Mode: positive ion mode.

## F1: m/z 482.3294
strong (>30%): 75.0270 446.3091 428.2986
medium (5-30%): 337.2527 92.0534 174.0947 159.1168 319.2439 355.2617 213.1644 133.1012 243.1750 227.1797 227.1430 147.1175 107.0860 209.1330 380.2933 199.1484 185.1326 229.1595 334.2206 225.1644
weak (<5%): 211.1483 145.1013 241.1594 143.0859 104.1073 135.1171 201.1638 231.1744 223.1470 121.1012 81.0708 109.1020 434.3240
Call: Ion C27H48NO4S+, likely [M+H]+ of C27H47NO4S; structure open. Likely class: Steroids and steroid derivatives. Retention time: 293 s.
Peak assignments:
- m/z 446.3091 C27H44NO2S+ loss of 2 H2O
- m/z 428.2986 C27H42NOS+ loss of 3 H2O
- m/z 337.2527 C24H33O+ loss of C3H15NO3S
- m/z 334.2206 C20H32NOS+ loss of C7H16O3
- m/z 243.1750 C17H23O+
- m/z 241.1594 C17H21O+
- m/z 231.1744 C16H23O+
- m/z 229.1595 C16H21O+
- m/z 227.1797 C17H23+
- m/z 227.1430 C16H19O+
- m/z 225.1644 C17H21+
- m/z 213.1644 C16H21+
- m/z 211.1483 C16H19+
- m/z 209.1330 C16H17+
- m/z 201.1638 C15H21+
- m/z 199.1484 C15H19+
- m/z 185.1326 C14H17+
- m/z 174.0947 C8H16NOS+
- m/z 159.1168 C12H15+
- m/z 147.1175 C11H15+
- m/z 145.1013 C11H13+
- m/z 143.0859 C11H11+
- m/z 135.1171 C10H15+
- m/z 133.1012 C10H13+
- m/z 107.0860 C8H11+
- m/z 104.1073 C5H14NO+
- m/z 92.0534 C3H10NS+
- m/z 75.0270 C3H7S+
Candidates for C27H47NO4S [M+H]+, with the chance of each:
- CSCCNC(=O)CCC(C)C1CCC2C3C(O)CC4CC(O)CCC4(C)C3CC(O)C12C (0.45)
- CSCCNC(=O)CCC(C)C1CCC2C3C(O)C(O)C4CC(O)CCC4(C)C3CCC12C (0.14)
- CSCCNC(=O)CCC(C)C1C(O)CC2C3C(O)CC4CC(O)CCC4(C)C3CCC21C (in silico) (0.03)
- not listed (0.38)

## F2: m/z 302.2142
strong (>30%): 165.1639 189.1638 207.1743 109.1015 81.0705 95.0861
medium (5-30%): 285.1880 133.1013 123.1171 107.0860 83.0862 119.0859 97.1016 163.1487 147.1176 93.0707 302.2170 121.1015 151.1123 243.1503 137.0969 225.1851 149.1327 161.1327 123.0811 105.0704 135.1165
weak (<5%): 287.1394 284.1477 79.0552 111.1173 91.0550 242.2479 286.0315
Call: Best ion formula, uncertain: C16H32NO2S+. Retention time: 294 s.
Peak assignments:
- m/z 302.2170 C16H32NO2S+ (precursor)
- m/z 285.1880 C16H29O2S+ loss of NH3
- m/z 242.2479 C15H32NO+ loss of COS
- m/z 225.1851 C14H25O2+ loss of C2H7NS
- m/z 207.1743 C14H23O+ loss of C2H9NOS
- m/z 189.1638 C14H21+ loss of C2H11NO2S
- m/z 165.1639 C12H21+ loss of C4H11NO2S
- m/z 163.1487 C12H19+ loss of C4H13NO2S
- m/z 161.1327 C12H17+ loss of C4H15NO2S
- m/z 151.1123 C10H15O+ loss of C6H17NOS
- m/z 149.1327 C11H17+ loss of C5H15NO2S
- m/z 147.1176 C11H15+ loss of C5H17NO2S
- m/z 137.0969 C9H13O+ loss of C7H19NOS
- m/z 135.1165 C10H15+ loss of C6H17NO2S
- m/z 133.1013 C10H13+ loss of C6H19NO2S
- m/z 123.1171 C9H15+ loss of C7H17NO2S
- m/z 123.0811 C8H11O+ loss of C8H21NOS
- m/z 121.1015 C9H13+ loss of C7H19NO2S
- m/z 119.0859 C9H11+ loss of C7H21NO2S
- m/z 111.1173 C8H15+ loss of C8H17NO2S
- m/z 109.1015 C8H13+ loss of C8H19NO2S
- m/z 107.0860 C8H11+ loss of C8H21NO2S
- m/z 105.0704 C8H9+ loss of C8H23NO2S
- m/z 97.1016 C7H13+
- m/z 95.0861 C7H11+
- m/z 93.0707 C7H9+
- m/z 91.0550 C7H7+
- m/z 83.0862 C6H11+
- m/z 81.0705 C6H9+
- m/z 79.0552 C6H7+

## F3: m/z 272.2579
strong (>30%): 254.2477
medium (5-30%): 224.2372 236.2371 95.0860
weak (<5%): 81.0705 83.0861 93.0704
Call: Ion C16H34NO2+, likely [M+H]+ of C16H33NO2; structure open. Retention time: 296 s.
Peak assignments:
- m/z 254.2477 C16H32NO+ loss of H2O
- m/z 236.2371 C16H30N+ loss of 2 H2O
- m/z 224.2372 C15H30N+ loss of CH4O2
- m/z 95.0860 C7H11+ loss of C9H23NO2
- m/z 81.0705 C6H9+ loss of C10H25NO2

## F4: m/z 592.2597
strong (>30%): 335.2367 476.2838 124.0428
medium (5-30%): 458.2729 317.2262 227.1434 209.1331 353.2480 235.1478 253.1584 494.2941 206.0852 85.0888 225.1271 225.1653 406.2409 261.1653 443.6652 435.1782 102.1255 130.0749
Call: No annotation. Retention time: 296 s.

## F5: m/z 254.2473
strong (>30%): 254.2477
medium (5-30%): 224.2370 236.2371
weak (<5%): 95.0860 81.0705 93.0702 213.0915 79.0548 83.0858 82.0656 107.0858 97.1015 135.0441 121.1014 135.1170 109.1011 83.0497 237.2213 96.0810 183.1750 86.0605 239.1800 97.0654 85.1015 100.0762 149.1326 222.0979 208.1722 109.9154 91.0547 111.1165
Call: The ion is C16H32NO+. Retention time: 296 s.
Peak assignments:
- m/z 254.2477 C16H32NO+ (precursor)
- m/z 237.2213 C16H29O+ loss of NH3
- m/z 236.2371 C16H30N+ loss of H2O
- m/z 224.2370 C15H30N+ loss of CH2O
- m/z 183.1750 C12H23O+ loss of C4H9N
- m/z 135.1170 C10H15+ loss of C6H17NO
- m/z 121.1014 C9H13+ loss of C7H19NO
- m/z 109.1011 C8H13+ loss of C8H19NO
- m/z 107.0858 C8H11+ loss of C8H21NO
- m/z 100.0762 C5H10NO+ loss of C11H22
- m/z 97.1015 C7H13+ loss of C9H19NO
- m/z 97.0654 C6H9O+ loss of C10H23N
- m/z 96.0810 C6H10N+ loss of C10H22O
- m/z 95.0860 C7H11+ loss of C9H21NO
- m/z 93.0702 C7H9+ loss of C9H23NO
- m/z 86.0605 C4H8NO+ loss of C12H24
- m/z 85.1015 C6H13+ loss of C10H19NO
- m/z 83.0858 C6H11+ loss of C10H21NO
- m/z 83.0497 C5H7O+ loss of C11H25N
- m/z 82.0656 C5H8N+ loss of C11H24O
- m/z 81.0705 C6H9+ loss of C10H23NO
- m/z 79.0548 C6H7+ loss of C10H25NO

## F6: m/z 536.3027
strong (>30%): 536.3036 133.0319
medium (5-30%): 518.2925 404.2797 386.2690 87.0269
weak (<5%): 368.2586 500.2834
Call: Not annotated. Retention time: 296 s.

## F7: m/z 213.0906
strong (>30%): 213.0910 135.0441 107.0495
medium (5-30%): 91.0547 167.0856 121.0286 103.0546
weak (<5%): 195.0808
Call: The ion is C14H13O2+. Likely class: Stilbenes. Retention time: 297 s.
Peak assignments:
- m/z 213.0910 C14H13O2+ (precursor)
- m/z 195.0808 C14H11O+ loss of H2O
- m/z 167.0856 C13H11+ loss of CH2O2
- m/z 135.0441 C8H7O2+ loss of C6H6
- m/z 121.0286 C7H5O2+ loss of C7H8
- m/z 107.0495 C7H7O+ loss of C7H6O
- m/z 103.0546 C8H7+ loss of C6H6O2
- m/z 91.0547 C7H7+ loss of C7H6O2

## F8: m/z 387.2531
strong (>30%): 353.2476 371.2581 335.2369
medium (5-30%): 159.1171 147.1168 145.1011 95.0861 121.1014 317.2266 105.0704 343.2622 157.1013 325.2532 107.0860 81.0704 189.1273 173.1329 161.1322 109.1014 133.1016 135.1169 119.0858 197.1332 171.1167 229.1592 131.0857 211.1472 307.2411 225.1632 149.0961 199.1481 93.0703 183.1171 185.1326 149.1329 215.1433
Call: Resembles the [M+H]+ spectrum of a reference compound (CC(CCC(=O)O)C1CCC2C3C(=O)CC4CC(=O)CCC4(C)C3CCC12C, m/z 389.2686); the precursor differs by -H2. 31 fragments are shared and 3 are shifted. Formula C24H34O4, [M+H]+. Most simply two fewer hydrogens (one more ring or double bond), position undetermined. The formula is firmer than the structure. Retention time: 299 s.
Peak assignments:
- m/z 229.1592 C16H21O+ loss of C8H14O3
- m/z 225.1632 C17H21+ loss of C7H14O4
- m/z 215.1433 C15H19O+ loss of C9H16O3
- m/z 199.1481 C15H19+ loss of C9H16O4
- m/z 197.1332 C15H17+ loss of C9H18O4
- m/z 189.1273 C13H17O+ loss of C11H18O3
- m/z 185.1326 C14H17+
- m/z 183.1171 C14H15+
- m/z 173.1329 C13H17+
- m/z 171.1167 C13H15+
- m/z 159.1171 C12H15+
- m/z 157.1013 C12H13+
- m/z 147.1168 C11H15+
- m/z 145.1011 C11H13+
- m/z 135.1169 C10H15+
- m/z 133.1016 C10H13+
- m/z 131.0857 C10H11+
- m/z 121.1014 C9H13+
- m/z 119.0858 C9H11+
- m/z 109.1014 C8H13+
- m/z 107.0860 C8H11+
- m/z 105.0704 C8H9+
- m/z 95.0861 C7H11+
- m/z 93.0703 C7H9+
- m/z 81.0704 C6H9+

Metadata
Species: Mus musculus
Instrument: Q Exactive
Extract: methanol-water (4:1)
Time: day 33
Method: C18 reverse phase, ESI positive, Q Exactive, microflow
Material: feces
Health: healthy
Treatment: normal diet (control)
Diet phase: returned to normal diet
Data set: 09182020 Mouse diet study microflow
MassIVE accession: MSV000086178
